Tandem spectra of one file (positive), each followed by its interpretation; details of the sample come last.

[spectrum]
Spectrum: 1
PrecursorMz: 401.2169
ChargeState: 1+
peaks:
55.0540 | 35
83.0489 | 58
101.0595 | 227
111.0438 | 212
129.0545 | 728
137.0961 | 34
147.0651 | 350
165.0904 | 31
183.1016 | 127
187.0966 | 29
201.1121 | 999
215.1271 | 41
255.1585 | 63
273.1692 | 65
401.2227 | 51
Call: The ion is C20H33O8+. Likely class: Carboxylic acids and derivatives. Eluted at 758 s.
Peak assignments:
273.1692 C14H25O5+
255.1585 C14H23O4+
215.1271 C11H19O4+
201.1121 C10H17O4+
183.1016 C10H15O3+
147.0651 C6H11O4+
129.0545 C6H9O3+
111.0438 C6H7O2+
101.0595 C5H9O2+
83.0489 C5H7O+

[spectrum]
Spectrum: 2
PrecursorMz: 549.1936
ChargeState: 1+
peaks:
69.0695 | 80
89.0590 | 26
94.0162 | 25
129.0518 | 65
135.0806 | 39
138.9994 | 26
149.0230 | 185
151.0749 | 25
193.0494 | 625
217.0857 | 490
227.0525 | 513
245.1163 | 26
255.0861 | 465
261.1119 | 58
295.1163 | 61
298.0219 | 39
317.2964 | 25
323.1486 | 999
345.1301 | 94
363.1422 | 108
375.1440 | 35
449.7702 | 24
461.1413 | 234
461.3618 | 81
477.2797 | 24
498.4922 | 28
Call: Ion C25H34NaO12+, likely [M+Na]+ of C25H34O12; structure open. Eluted at 759 s.
Peak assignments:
461.1413 C21H26NaO10+ (C4H8O2 lost)
345.1301 C17H22NaO6+
323.1486 C17H23O6+
295.1163 C15H19O6+
261.1119 C15H17O4+
255.0861 C12H15O6+
227.0525 C8H12NaO6+
217.0857 C13H13O3+
193.0494 C10H9O4+
149.0230 C8H5O3+
129.0518 C4H10NaO3+
69.0695 C5H9+

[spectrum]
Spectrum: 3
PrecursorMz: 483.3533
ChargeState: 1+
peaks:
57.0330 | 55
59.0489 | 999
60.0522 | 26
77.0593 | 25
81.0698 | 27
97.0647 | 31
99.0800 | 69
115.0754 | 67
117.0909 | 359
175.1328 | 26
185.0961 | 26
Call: C24H50O9, seen as [M+H]+. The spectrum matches PPG (8), CC(COC(C)COC(C)COC(C)CO)OCC(C)OCC(C)OCC(C)OCC(C)O (MSI level 2). (Organic oxygen compounds / Organooxygen compounds). Eluted at 779 s.
Peak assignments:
175.1328 C9H19O3+
117.0909 C6H13O2+
115.0754 C6H11O2+
99.0800 C6H11O+
59.0489 C3H7O+
57.0330 C3H5O+

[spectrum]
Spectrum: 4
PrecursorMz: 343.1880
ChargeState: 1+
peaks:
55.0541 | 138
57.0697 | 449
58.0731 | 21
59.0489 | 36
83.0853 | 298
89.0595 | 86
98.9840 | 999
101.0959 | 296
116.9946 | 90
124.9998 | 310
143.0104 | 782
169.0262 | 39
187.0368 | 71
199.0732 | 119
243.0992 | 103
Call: Ion C14H32O7P+, likely [M+H]+ of C14H31O7P; structure open. Likely class: Organic phosphoric acids and derivatives. Eluted at 793 s.
Chance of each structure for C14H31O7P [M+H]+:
bis(2-butoxyethyl) 2-hydroxyethyl phosphate, CCCCOCCOP(=O)(OCCO)OCCOCCCC, p=30%
CCCCOCCOCCOP(=O)(O)OCCOCCCC (in silico), p=11%
none of these, p=59%
Peak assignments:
243.0992 C8H20O6P+
199.0732 C6H16O5P+
187.0368 C4H12O6P+
143.0104 C2H8O5P+
124.9998 C2H6O4P+
101.0959 C6H13O+
98.9840 H4O4P+
89.0595 C4H9O2+
83.0853 C6H11+
57.0697 C4H9+
55.0541 C4H7+

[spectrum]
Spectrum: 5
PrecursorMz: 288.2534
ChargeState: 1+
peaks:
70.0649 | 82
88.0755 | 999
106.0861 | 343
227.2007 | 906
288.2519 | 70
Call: Neutral formula C16H33NO3 ([M+H]+); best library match Lauryl diethanolamide, SMILES C(CCC)CCCCCCCC(=O)N(CCO)CCO. The spectrum does not place double bonds or branches. Belongs to Fatty Acyls. Eluted at 794 s.
Peak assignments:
288.2519 precursor
227.2007 C14H27O2+ (C2H7NO lost)
106.0861 C4H12NO2+
88.0755 C4H10NO+
70.0649 C4H8N+

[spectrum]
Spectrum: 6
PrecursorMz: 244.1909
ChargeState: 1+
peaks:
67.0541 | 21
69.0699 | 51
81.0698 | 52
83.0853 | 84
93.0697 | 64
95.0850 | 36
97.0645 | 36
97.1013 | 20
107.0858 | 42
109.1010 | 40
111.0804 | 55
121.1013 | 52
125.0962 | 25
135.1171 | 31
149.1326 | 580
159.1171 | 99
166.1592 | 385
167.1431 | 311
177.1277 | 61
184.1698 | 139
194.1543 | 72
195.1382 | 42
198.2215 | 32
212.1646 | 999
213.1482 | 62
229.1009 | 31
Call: Ion C13H26NO3+, likely [M+H]+ of C13H25NO3; structure open. Likely class: Fatty Acyls. Eluted at 799 s.
Peak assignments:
213.1482 C12H21O3+ (CH5N lost)
212.1646 C12H22NO2+ (CH4O lost)
195.1382 C12H19O2+ (CH7NO lost)
194.1543 C12H20NO+ (CH6O2 lost)
184.1698 C11H22NO+ (C2H4O2 lost)
177.1277 C12H17O+ (CH9NO2 lost)
167.1431 C11H19O+ (C2H7NO2 lost)
166.1592 C11H20N+ (C2H6O3 lost)
159.1171 C12H15+ (CH11NO3 lost)
149.1326 C11H17+ (C2H9NO3 lost)
121.1013 C9H13+
111.0804 C7H11O+
107.0858 C8H11+
93.0697 C7H9+
83.0853 C6H11+
81.0698 C6H9+
69.0699 C5H9+

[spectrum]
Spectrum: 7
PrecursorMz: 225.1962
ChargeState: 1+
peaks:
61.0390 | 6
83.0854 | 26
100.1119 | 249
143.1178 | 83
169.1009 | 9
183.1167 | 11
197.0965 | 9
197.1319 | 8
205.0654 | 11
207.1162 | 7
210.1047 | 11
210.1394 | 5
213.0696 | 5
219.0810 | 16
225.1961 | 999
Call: C13H24N2O, seen as [M+H]+; assigned to Dicyclohexylurea, O=C(NC1CCCCC1)NC1CCCCC1. Likely class: Organic carbonic acids and derivatives. Eluted at 826 s.
Chance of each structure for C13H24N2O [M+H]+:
Dicyclohexylurea, O=C(NC1CCCCC1)NC1CCCCC1, p=96%
none of these, p=4%
Peak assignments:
225.1961 precursor
143.1178 C7H15N2O+ (*NC(=O)NC1CCCCC1)
100.1119 C6H14N+ (*NC1CCCCC1)
83.0854 C6H11+ (*C1CCCCC1)

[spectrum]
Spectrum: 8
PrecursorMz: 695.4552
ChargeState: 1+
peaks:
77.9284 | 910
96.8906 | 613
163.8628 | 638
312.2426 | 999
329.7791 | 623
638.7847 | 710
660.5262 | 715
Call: Unknown. Eluted at 838 s.

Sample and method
Source given for the study: environmental samples
Instrument: Q Exactive
Preparation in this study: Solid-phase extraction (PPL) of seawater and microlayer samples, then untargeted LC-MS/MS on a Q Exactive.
Extract: solid-phase extraction (PPL)
Setting: seaspray mesocosm
Material: total organic matter
Title: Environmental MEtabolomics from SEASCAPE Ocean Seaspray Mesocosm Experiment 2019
